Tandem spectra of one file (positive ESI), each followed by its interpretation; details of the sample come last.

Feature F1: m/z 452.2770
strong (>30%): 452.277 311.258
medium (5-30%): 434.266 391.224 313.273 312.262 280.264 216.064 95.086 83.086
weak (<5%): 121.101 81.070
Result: Fragments are those of a lysophosphatidylethanolamine. Mass fits LPE 16:1, C21H42NO7P, as [M+H]+. Observed at 739 s.
Assigned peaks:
  81.070 = C6H9+
  83.086 = C6H11+
  95.086 = C7H11+
  121.101 = C9H13+
  280.264 = C18H34NO+
  311.258 = C19H35O3+
  313.273 = C19H37O3+
  391.224 = C19H36O6P+
  434.266 = C21H41NO6P+
  452.277 = C21H43NO7P+ (precursor)

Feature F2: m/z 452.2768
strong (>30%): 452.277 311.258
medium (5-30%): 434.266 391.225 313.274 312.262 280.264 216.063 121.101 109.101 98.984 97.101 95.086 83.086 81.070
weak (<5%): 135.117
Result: lysophosphatidylethanolamine; LPE 16:1; C21H42NO7P; [M+H]+. Observed at 740 s.
Assigned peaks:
  81.070 = C6H9+
  83.086 = C6H11+
  95.086 = C7H11+
  97.101 = C7H13+
  98.984 = H4O4P+
  109.101 = C8H13+
  121.101 = C9H13+
  135.117 = C10H15+
  216.063 = C5H15NO6P+
  280.264 = C18H34NO+
  311.258 = C19H35O3+
  313.274 = C19H37O3+
  391.225 = C19H36O6P+
  434.266 = C21H41NO6P+
  452.277 = C21H43NO7P+ (precursor)

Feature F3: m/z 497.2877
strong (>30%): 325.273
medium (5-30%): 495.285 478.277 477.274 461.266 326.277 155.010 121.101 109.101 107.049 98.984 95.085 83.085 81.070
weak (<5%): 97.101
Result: C23H46O9P+; most likely C23H45O9P as [M+H]+. No structure assigned. Likely class: Glycerophospholipids. Confidence 0.95. Observed at 740 s.
Assigned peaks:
  81.070 = C6H9+
  83.085 = C6H11+
  95.085 = C7H11+
  97.101 = C7H13+
  98.984 = H4O4P+
  107.049 = C7H7O+
  109.101 = C8H13+
  121.101 = C9H13+
  155.010 = C3H8O5P+
  325.273 = C20H37O3+
  461.266 = C23H42O7P+

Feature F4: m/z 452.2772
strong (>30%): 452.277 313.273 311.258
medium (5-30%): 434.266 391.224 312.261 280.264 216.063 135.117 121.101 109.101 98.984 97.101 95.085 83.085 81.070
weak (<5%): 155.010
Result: Lipid: LPE 16:1 (C21H42NO7P, [M+H]+). Observed at 742 s.
Assigned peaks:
  81.070 = C6H9+
  83.085 = C6H11+
  95.085 = C7H11+
  97.101 = C7H13+
  98.984 = H4O4P+
  109.101 = C8H13+
  121.101 = C9H13+
  135.117 = C10H15+
  155.010 = C3H8O5P+
  216.063 = C5H15NO6P+
  280.264 = C18H34NO+
  311.258 = C19H35O3+
  313.273 = C19H37O3+
  391.224 = C19H36O6P+
  434.266 = C21H41NO6P+
  452.277 = C21H43NO7P+ (precursor)

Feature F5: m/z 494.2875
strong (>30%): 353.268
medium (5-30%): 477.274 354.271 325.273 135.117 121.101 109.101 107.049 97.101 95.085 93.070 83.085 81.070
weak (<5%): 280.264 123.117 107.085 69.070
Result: The ion is C23H45NO8P+. Likely class: Glycerophospholipids. Confidence 1.00. Observed at 743 s.
Assigned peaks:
  69.070 = C5H9+
  81.070 = C6H9+
  83.085 = C6H11+
  93.070 = C7H9+
  95.085 = C7H11+
  97.101 = C7H13+
  107.049 = C7H7O+
  107.085 = C8H11+
  109.101 = C8H13+
  121.101 = C9H13+
  123.117 = C9H15+
  135.117 = C10H15+
  280.264 = C18H34NO+
  325.273 = C20H37O3+
  353.268 = C21H37O4+

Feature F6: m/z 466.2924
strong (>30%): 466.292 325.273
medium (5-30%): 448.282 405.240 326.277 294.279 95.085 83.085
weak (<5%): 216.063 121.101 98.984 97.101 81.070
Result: Fragments are those of a lysophosphatidylethanolamine. Mass fits LPE 17:1, C22H44NO7P, as [M+H]+. The chain is known only by its carbons and double bonds. Observed at 744 s.
Assigned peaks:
  81.070 = C6H9+
  83.085 = C6H11+
  95.085 = C7H11+
  97.101 = C7H13+
  98.984 = H4O4P+
  121.101 = C9H13+
  216.063 = C5H15NO6P+
  294.279 = C19H36NO+
  325.273 = C20H37O3+
  405.240 = C20H38O6P+
  448.282 = C22H43NO6P+
  466.292 = C22H45NO7P+ (precursor)

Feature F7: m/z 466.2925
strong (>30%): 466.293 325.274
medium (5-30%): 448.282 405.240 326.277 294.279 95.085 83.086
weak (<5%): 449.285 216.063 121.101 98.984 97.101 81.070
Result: [M+H]+ of LPE 17:1, C22H44NO7P (rule-based lipid annotation). Observed at 746 s.
Assigned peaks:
  81.070 = C6H9+
  83.086 = C6H11+
  95.085 = C7H11+
  97.101 = C7H13+
  98.984 = H4O4P+
  121.101 = C9H13+
  216.063 = C5H15NO6P+
  294.279 = C19H36NO+
  325.274 = C20H37O3+
  405.240 = C20H38O6P+
  448.282 = C22H43NO6P+
  466.293 = C22H45NO7P+ (precursor)

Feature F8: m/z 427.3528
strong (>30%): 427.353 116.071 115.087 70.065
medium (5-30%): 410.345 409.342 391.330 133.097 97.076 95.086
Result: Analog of FA 16:1 amide of ornithine; mass difference +58.0419, +C3H6O. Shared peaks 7, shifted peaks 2. Formula C24H46N2O4, [M+H]+. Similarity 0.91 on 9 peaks. Observed at 753 s.
Assigned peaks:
  70.065 = C4H8N+
  95.086 = C7H11+
  97.076 = C5H9N2+
  115.087 = C5H11N2O+
  116.071 = C5H10NO2+
  133.097 = C5H13N2O2+
  391.330 = C24H43N2O2+
  409.342 = C24H45N2O3+
  427.353 = C24H47N2O4+ (precursor)

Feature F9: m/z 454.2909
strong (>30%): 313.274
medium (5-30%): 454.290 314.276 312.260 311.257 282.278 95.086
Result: Level 3: LPE 16:0 | C21H44NO7P | [M+H]+. Observed at 753 s.
Assigned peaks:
  95.086 = C7H11+
  282.278 = C18H36NO+
  311.257 = C19H35O3+
  313.274 = C19H37O3+
  454.290 = C21H45NO7P+ (precursor)

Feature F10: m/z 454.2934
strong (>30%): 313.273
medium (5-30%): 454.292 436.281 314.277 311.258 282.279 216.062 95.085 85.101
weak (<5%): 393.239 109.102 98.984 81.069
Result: [M+H]+ of LPE 16:0, C21H44NO7P (rule-based lipid annotation). Observed at 755 s.
Assigned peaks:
  81.069 = C6H9+
  85.101 = C6H13+
  95.085 = C7H11+
  98.984 = H4O4P+
  109.102 = C8H13+
  216.062 = C5H15NO6P+
  282.279 = C18H36NO+
  311.258 = C19H35O3+
  313.273 = C19H37O3+
  393.239 = C19H38O6P+
  436.281 = C21H43NO6P+
  454.292 = C21H45NO7P+ (precursor)

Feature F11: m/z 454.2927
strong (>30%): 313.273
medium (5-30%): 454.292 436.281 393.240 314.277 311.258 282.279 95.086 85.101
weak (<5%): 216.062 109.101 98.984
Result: Level 3: LPE 16:0 | C21H44NO7P | [M+H]+. Observed at 756 s.
Assigned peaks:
  85.101 = C6H13+
  95.086 = C7H11+
  98.984 = H4O4P+
  109.101 = C8H13+
  216.062 = C5H15NO6P+
  282.279 = C18H36NO+
  311.258 = C19H35O3+
  313.273 = C19H37O3+
  393.240 = C19H38O6P+
  436.281 = C21H43NO6P+
  454.292 = C21H45NO7P+ (precursor)

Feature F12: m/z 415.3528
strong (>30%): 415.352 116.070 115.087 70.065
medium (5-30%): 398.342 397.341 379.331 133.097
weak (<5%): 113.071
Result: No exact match. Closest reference: 3-hydroxyhexadecanoyl ornithine, CCCCCCCCCCCCCC(O)CC(=O)NC(CCCN)C(=O)O ([M+H]+ 387.3217), shifted by +28.0313 (+C2H4). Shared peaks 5, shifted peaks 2. Likely C23H46N2O4, observed as [M+H]+. Suggests C2H4 more (chain two carbons longer, or two methyls). The link is tentative. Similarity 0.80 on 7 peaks. Observed at 756 s.
Assigned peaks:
  70.065 = C4H8N+
  113.071 = C5H9N2O+
  115.087 = C5H11N2O+
  116.070 = C5H10NO2+
  133.097 = C5H13N2O2+
  379.331 = C23H43N2O2+
  397.341 = C23H45N2O3+
  415.352 = C23H47N2O4+ (precursor)

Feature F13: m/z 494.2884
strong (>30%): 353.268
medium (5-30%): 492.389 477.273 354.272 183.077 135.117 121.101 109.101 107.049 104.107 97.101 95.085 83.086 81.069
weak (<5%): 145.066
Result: C23H45NO8P+; most likely C23H44NO8P as [M+H]+. No structure assigned. Likely class: Glycerophospholipids. Confidence 0.98. Observed at 758 s.
Assigned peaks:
  81.069 = C6H9+
  83.086 = C6H11+
  95.085 = C7H11+
  97.101 = C7H13+
  104.107 = C5H14NO+
  107.049 = C7H7O+
  109.101 = C8H13+
  121.101 = C9H13+
  135.117 = C10H15+
  145.066 = C10H9O+
  353.268 = C21H37O4+

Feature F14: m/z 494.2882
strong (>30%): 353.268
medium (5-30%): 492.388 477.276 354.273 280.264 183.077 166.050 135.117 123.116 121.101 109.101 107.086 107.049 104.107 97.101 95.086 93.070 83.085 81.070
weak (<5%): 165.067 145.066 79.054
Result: The ion is C23H45NO8P+. Likely class: Glycerophospholipids. Confidence 1.00. Observed at 759 s.
Assigned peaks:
  79.054 = C6H7+
  81.070 = C6H9+
  83.085 = C6H11+
  93.070 = C7H9+
  95.086 = C7H11+
  97.101 = C7H13+
  104.107 = C5H14NO+
  107.049 = C7H7O+
  107.086 = C8H11+
  109.101 = C8H13+
  121.101 = C9H13+
  123.116 = C9H15+
  135.117 = C10H15+
  165.067 = C6H14O3P+
  166.050 = C8H8NO3+
  183.077 = C6H16O4P+
  280.264 = C18H34NO+
  353.268 = C21H37O4+

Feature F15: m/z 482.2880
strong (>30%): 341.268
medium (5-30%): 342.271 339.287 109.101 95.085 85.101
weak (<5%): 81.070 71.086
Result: The ion is C22H45NO8P+. Likely class: Glycerophospholipids. Confidence 1.00. Observed at 760 s.
Assigned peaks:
  71.086 = C5H11+
  81.070 = C6H9+
  85.101 = C6H13+
  95.085 = C7H11+
  109.101 = C8H13+
  341.268 = C20H37O4+

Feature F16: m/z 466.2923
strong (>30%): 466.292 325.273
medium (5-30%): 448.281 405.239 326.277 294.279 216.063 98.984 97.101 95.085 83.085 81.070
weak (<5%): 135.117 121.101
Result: [M+H]+ of LPE 17:1, C22H44NO7P (rule-based lipid annotation). Observed at 760 s.
Assigned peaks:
  81.070 = C6H9+
  83.085 = C6H11+
  95.085 = C7H11+
  97.101 = C7H13+
  98.984 = H4O4P+
  121.101 = C9H13+
  135.117 = C10H15+
  216.063 = C5H15NO6P+
  294.279 = C19H36NO+
  325.273 = C20H37O3+
  405.239 = C20H38O6P+
  448.281 = C22H43NO6P+
  466.292 = C22H45NO7P+ (precursor)

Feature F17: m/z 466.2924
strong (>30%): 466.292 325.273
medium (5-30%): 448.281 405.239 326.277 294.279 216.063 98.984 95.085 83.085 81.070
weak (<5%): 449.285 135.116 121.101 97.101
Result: Lipid: LPE 17:1 (C22H44NO7P, [M+H]+). The chain is known only by its carbons and double bonds. Observed at 762 s.
Assigned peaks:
  81.070 = C6H9+
  83.085 = C6H11+
  95.085 = C7H11+
  97.101 = C7H13+
  98.984 = H4O4P+
  121.101 = C9H13+
  135.116 = C10H15+
  216.063 = C5H15NO6P+
  294.279 = C19H36NO+
  325.273 = C20H37O3+
  405.239 = C20H38O6P+
  448.281 = C22H43NO6P+
  466.292 = C22H45NO7P+ (precursor)

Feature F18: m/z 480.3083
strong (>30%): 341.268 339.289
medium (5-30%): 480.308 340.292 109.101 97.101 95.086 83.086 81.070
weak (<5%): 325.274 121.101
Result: Level 3: LPE 18:1 | C23H46NO7P | [M+H]+. Observed at 762 s.
Assigned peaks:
  81.070 = C6H9+
  83.086 = C6H11+
  95.086 = C7H11+
  97.101 = C7H13+
  109.101 = C8H13+
  121.101 = C9H13+
  325.274 = C20H37O3+
  339.289 = C21H39O3+
  341.268 = C20H37O4+
  480.308 = C23H47NO7P+ (precursor)

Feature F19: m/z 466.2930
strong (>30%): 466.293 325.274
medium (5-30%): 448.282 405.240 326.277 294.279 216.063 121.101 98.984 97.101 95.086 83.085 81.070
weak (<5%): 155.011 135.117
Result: lysophosphatidylethanolamine; LPE 17:1; C22H44NO7P; [M+H]+. Observed at 763 s.
Assigned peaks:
  81.070 = C6H9+
  83.085 = C6H11+
  95.086 = C7H11+
  97.101 = C7H13+
  98.984 = H4O4P+
  121.101 = C9H13+
  135.117 = C10H15+
  155.011 = C3H8O5P+
  216.063 = C5H15NO6P+
  294.279 = C19H36NO+
  325.274 = C20H37O3+
  405.240 = C20H38O6P+
  448.282 = C22H43NO6P+
  466.293 = C22H45NO7P+ (precursor)

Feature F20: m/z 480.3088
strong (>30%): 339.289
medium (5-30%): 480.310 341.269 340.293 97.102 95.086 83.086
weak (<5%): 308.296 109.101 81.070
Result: lysophosphatidylethanolamine; LPE 18:1; C23H46NO7P; [M+H]+. Observed at 763 s.
Assigned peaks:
  81.070 = C6H9+
  83.086 = C6H11+
  95.086 = C7H11+
  97.102 = C7H13+
  109.101 = C8H13+
  308.296 = C20H38NO+
  339.289 = C21H39O3+
  341.269 = C20H37O4+
  480.310 = C23H47NO7P+ (precursor)

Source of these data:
Sample origin: Pseudoalteromonas
Instrument: impact II
Study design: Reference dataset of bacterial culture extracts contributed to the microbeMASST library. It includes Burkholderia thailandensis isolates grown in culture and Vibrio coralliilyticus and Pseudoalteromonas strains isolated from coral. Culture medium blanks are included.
Extract: dried (lyophilized) material
Material: bacterial culture from coral isolate
